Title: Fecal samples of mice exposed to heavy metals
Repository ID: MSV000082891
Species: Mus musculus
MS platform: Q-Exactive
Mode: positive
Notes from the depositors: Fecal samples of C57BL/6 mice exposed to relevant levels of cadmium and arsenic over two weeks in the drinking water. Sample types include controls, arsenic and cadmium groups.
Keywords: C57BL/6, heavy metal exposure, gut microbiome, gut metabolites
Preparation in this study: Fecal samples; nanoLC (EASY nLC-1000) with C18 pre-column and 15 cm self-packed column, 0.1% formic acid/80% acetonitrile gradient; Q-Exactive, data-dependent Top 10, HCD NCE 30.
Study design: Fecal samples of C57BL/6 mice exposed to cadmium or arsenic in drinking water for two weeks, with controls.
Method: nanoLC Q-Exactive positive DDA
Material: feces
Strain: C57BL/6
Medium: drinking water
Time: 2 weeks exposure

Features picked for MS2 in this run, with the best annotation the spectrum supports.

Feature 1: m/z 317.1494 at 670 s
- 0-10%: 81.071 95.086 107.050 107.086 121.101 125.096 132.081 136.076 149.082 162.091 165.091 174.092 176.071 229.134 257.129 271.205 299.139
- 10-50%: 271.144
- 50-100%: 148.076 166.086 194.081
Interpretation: Composition C17H21N2O4+; not identified further. (p = 0.99).
Assigned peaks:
- m/z 136.076 C8H10NO+
- m/z 148.076 C9H10NO+
- m/z 165.091 C10H13O2+
- m/z 166.086 C9H12NO2+
- m/z 194.081 C10H12NO3+
- m/z 229.134 C14H17N2O+
- m/z 257.129 C15H17N2O2+
- m/z 271.144 C16H19N2O2+
- m/z 299.139 C17H19N2O3+

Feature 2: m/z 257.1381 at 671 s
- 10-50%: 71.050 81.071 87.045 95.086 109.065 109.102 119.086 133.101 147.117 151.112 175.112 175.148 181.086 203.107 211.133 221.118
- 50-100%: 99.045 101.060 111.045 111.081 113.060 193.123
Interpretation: Ion C13H21O5+, likely [M+H]+ of C13H20O5; structure open. (p = 0.83).
Assigned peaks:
- m/z 71.050 C4H7O+
- m/z 81.071 C6H9+
- m/z 87.045 C4H7O2+
- m/z 95.086 C7H11+
- m/z 99.045 C5H7O2+
- m/z 101.060 C5H9O2+
- m/z 109.065 C7H9O+
- m/z 109.102 C8H13+
- m/z 111.045 C6H7O2+
- m/z 111.081 C7H11O+
- m/z 113.060 C6H9O2+
- m/z 119.086 C9H11+
- m/z 133.101 C10H13+
- m/z 147.117 C11H15+
- m/z 151.112 C10H15O+
- m/z 175.112 C12H15O+
- m/z 181.086 C10H13O3+
- m/z 193.123 C12H17O2+
- m/z 203.107 C13H15O2+
- m/z 211.133 C12H19O3+
- m/z 221.118 C13H17O3+
Candidates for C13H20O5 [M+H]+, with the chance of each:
- 0.10 CC1CC(C)(C2OC(=O)C(C)C(O)C2C)OC1=O
- 0.90 something else

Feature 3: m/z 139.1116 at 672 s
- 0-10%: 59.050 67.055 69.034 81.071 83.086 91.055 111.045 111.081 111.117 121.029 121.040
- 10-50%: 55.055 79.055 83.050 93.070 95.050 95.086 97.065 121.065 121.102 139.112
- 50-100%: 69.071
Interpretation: Composition C9H15O+; not identified further. (p = 1.00).
Assigned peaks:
- m/z 55.055 C4H7+
- m/z 67.055 C5H7+
- m/z 69.034 C4H5O+
- m/z 69.071 C5H9+
- m/z 79.055 C6H7+
- m/z 81.071 C6H9+
- m/z 83.050 C5H7O+
- m/z 91.055 C7H7+
- m/z 93.070 C7H9+
- m/z 95.050 C6H7O+
- m/z 95.086 C7H11+
- m/z 97.065 C6H9O+
- m/z 111.081 C7H11O+
- m/z 111.117 C8H15+
- m/z 121.102 C9H13+
- m/z 139.112 precursor

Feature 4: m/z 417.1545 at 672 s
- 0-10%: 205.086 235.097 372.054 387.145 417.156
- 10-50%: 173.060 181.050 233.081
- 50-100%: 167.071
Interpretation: Composition C22H25O8+; not identified further. Likely class: Furanoid lignans. (p = 0.99).
Assigned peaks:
- m/z 167.071 C9H11O3+
- m/z 173.060 C11H9O2+
- m/z 181.050 C9H9O4+
- m/z 205.086 C12H13O3+
- m/z 233.081 C13H13O4+
- m/z 235.097 C13H15O4+
- m/z 387.145 C21H23O7+
- m/z 417.156 precursor

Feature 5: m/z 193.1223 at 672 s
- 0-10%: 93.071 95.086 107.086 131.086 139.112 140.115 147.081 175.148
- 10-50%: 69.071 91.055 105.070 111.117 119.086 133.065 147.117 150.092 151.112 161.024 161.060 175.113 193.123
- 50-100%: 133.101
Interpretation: Composition C12H17O2+; not identified further. (p = 0.98) Possibly an in-source product of 2.
Assigned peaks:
- m/z 69.071 C5H9+
- m/z 91.055 C7H7+
- m/z 93.071 C7H9+
- m/z 95.086 C7H11+
- m/z 105.070 C8H9+
- m/z 107.086 C8H11+
- m/z 111.117 C8H15+
- m/z 119.086 C9H11+
- m/z 131.086 C10H11+
- m/z 133.065 C9H9O+
- m/z 133.101 C10H13+
- m/z 139.112 C9H15O+
- m/z 147.081 C10H11O+
- m/z 147.117 C11H15+
- m/z 151.112 C10H15O+
- m/z 175.113 C12H15O+
- m/z 193.123 precursor

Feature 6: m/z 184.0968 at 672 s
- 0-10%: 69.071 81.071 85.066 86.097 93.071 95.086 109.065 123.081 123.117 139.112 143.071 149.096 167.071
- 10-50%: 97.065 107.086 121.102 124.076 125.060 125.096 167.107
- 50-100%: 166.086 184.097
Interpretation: Composition C9H14NO3+; not identified further. (p = 1.00).
Assigned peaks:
- m/z 69.071 C5H9+
- m/z 81.071 C6H9+
- m/z 85.066 C5H9O+
- m/z 86.097 C5H12N+
- m/z 93.071 C7H9+
- m/z 95.086 C7H11+
- m/z 97.065 C6H9O+
- m/z 107.086 C8H11+
- m/z 109.065 C7H9O+
- m/z 124.076 C7H10NO+
- m/z 125.060 C7H9O2+
- m/z 125.096 C8H13O+
- m/z 143.071 C7H11O3+
- m/z 166.086 C9H12NO2+
- m/z 167.071 C9H11O3+
- m/z 184.097 precursor

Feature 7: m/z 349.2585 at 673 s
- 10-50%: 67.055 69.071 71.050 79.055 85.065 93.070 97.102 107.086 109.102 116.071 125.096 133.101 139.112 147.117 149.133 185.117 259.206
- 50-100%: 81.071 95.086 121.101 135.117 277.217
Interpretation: Ion C18H37O6+, likely [M+H]+ of C18H36O6; structure open. Likely class: Fatty Acyls. (p = 0.97).
Assigned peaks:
- m/z 67.055 C5H7+
- m/z 69.071 C5H9+
- m/z 71.050 C4H7O+
- m/z 79.055 C6H7+
- m/z 81.071 C6H9+
- m/z 85.065 C5H9O+
- m/z 93.070 C7H9+
- m/z 95.086 C7H11+
- m/z 97.102 C7H13+
- m/z 107.086 C8H11+
- m/z 109.102 C8H13+
- m/z 121.101 C9H13+
- m/z 125.096 C8H13O+
- m/z 133.101 C10H13+
- m/z 135.117 C10H15+
- m/z 139.112 C9H15O+
- m/z 147.117 C11H15+
- m/z 149.133 C11H17+
- m/z 185.117 C10H17O3+
- m/z 259.206 C18H27O+
- m/z 277.217 C18H29O2+
Candidates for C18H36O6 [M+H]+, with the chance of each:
- 0.19 9,10,12,13-Tetrahydroxyoctadecanoic acid, CCCCCC(O)C(O)CC(O)C(O)CCCCCCCC(=O)O
- 0.05 O=C(O)CCCCCCCC(O)CCC(O)C(O)CCCCCO (in silico)
- 0.76 something else

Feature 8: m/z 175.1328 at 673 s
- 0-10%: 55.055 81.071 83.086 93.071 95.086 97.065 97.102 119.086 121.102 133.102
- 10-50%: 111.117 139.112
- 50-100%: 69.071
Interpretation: Ion C9H19O3+, likely [M+H]+ of C9H18O3; structure open. (p = 0.95).
Assigned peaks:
- m/z 55.055 C4H7+
- m/z 69.071 C5H9+
- m/z 81.071 C6H9+
- m/z 83.086 C6H11+
- m/z 93.071 C7H9+
- m/z 95.086 C7H11+
- m/z 97.065 C6H9O+
- m/z 97.102 C7H13+
- m/z 111.117 C8H15+
- m/z 121.102 C9H13+
- m/z 139.112 C9H15O+
Candidates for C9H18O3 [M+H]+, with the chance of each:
- 0.11 9-Hydroxynonanoic acid, O=C(O)CCCCCCCCO
- 0.04 Nonanoic acid, 3-hydroxy-, (S)-, CCCCCCC(O)CC(=O)O
- 0.85 something else

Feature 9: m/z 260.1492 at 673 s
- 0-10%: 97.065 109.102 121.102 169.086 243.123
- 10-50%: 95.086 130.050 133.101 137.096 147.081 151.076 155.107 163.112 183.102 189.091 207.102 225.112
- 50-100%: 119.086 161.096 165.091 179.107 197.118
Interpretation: Composition C12H22NO5+; not identified further. (p = 1.00).
Assigned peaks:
- m/z 95.086 C7H11+
- m/z 97.065 C6H9O+
- m/z 109.102 C8H13+
- m/z 119.086 C9H11+
- m/z 121.102 C9H13+
- m/z 133.101 C10H13+
- m/z 137.096 C9H13O+
- m/z 147.081 C10H11O+
- m/z 151.076 C9H11O2+
- m/z 155.107 C9H15O2+
- m/z 161.096 C11H13O+
- m/z 163.112 C11H15O+
- m/z 165.091 C10H13O2+
- m/z 169.086 C9H13O3+
- m/z 179.107 C11H15O2+
- m/z 183.102 C10H15O3+
- m/z 189.091 C12H13O2+
- m/z 197.118 C11H17O3+
- m/z 207.102 C12H15O3+
- m/z 225.112 C12H17O4+
- m/z 243.123 C12H19O5+

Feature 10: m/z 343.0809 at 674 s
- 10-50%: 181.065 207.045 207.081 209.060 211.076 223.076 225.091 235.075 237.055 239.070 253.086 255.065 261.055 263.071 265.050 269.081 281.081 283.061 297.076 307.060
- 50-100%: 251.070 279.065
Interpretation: Ion C18H15O7+, likely [M+H]+ of C18H14O7; structure open. (p = 0.86).
Assigned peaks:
- m/z 181.065 C13H9O+
- m/z 207.081 C15H11O+
- m/z 209.060 C14H9O2+
- m/z 211.076 C14H11O2+
- m/z 223.076 C15H11O2+
- m/z 225.091 C15H13O2+
- m/z 235.075 C16H11O2+
- m/z 237.055 C15H9O3+
- m/z 239.070 C15H11O3+
- m/z 251.070 C16H11O3+
- m/z 253.086 C16H13O3+
- m/z 255.065 C15H11O4+
- m/z 261.055 C17H9O3+
- m/z 263.071 C17H11O3+
- m/z 265.050 C16H9O4+
- m/z 269.081 C16H13O4+
- m/z 279.065 C17H11O4+
- m/z 281.081 C17H13O4+
- m/z 283.061 C16H11O5+
- m/z 297.076 C17H13O5+
- m/z 307.060 C18H11O5+

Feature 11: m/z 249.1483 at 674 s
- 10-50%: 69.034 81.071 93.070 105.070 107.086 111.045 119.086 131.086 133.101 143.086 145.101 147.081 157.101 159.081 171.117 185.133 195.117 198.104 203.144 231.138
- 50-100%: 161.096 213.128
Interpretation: Composition C15H21O3+; not identified further. (p = 1.00).
Assigned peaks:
- m/z 69.034 C4H5O+
- m/z 81.071 C6H9+
- m/z 93.070 C7H9+
- m/z 105.070 C8H9+
- m/z 107.086 C8H11+
- m/z 111.045 C6H7O2+
- m/z 119.086 C9H11+
- m/z 131.086 C10H11+
- m/z 133.101 C10H13+
- m/z 143.086 C11H11+
- m/z 145.101 C11H13+
- m/z 147.081 C10H11O+
- m/z 157.101 C12H13+
- m/z 159.081 C11H11O+
- m/z 161.096 C11H13O+
- m/z 171.117 C13H15+
- m/z 185.133 C14H17+
- m/z 195.117 C15H15+
- m/z 198.104 C14H14O+•
- m/z 203.144 C14H19O+
- m/z 213.128 C15H17O+
- m/z 231.138 C15H19O2+

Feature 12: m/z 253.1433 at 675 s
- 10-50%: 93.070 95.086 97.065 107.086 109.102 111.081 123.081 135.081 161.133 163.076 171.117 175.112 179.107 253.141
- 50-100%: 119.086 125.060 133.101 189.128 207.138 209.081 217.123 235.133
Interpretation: Composition C14H21O4+; not identified further. (p = 0.99).
Assigned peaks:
- m/z 93.070 C7H9+
- m/z 95.086 C7H11+
- m/z 97.065 C6H9O+
- m/z 107.086 C8H11+
- m/z 109.102 C8H13+
- m/z 111.081 C7H11O+
- m/z 119.086 C9H11+
- m/z 123.081 C8H11O+
- m/z 125.060 C7H9O2+
- m/z 133.101 C10H13+
- m/z 135.081 C9H11O+
- m/z 161.133 C12H17+
- m/z 163.076 C10H11O2+
- m/z 171.117 C13H15+
- m/z 175.112 C12H15O+
- m/z 179.107 C11H15O2+
- m/z 189.128 C13H17O+
- m/z 207.138 C13H19O2+
- m/z 209.081 C11H13O4+
- m/z 217.123 C14H17O2+
- m/z 235.133 C14H19O3+
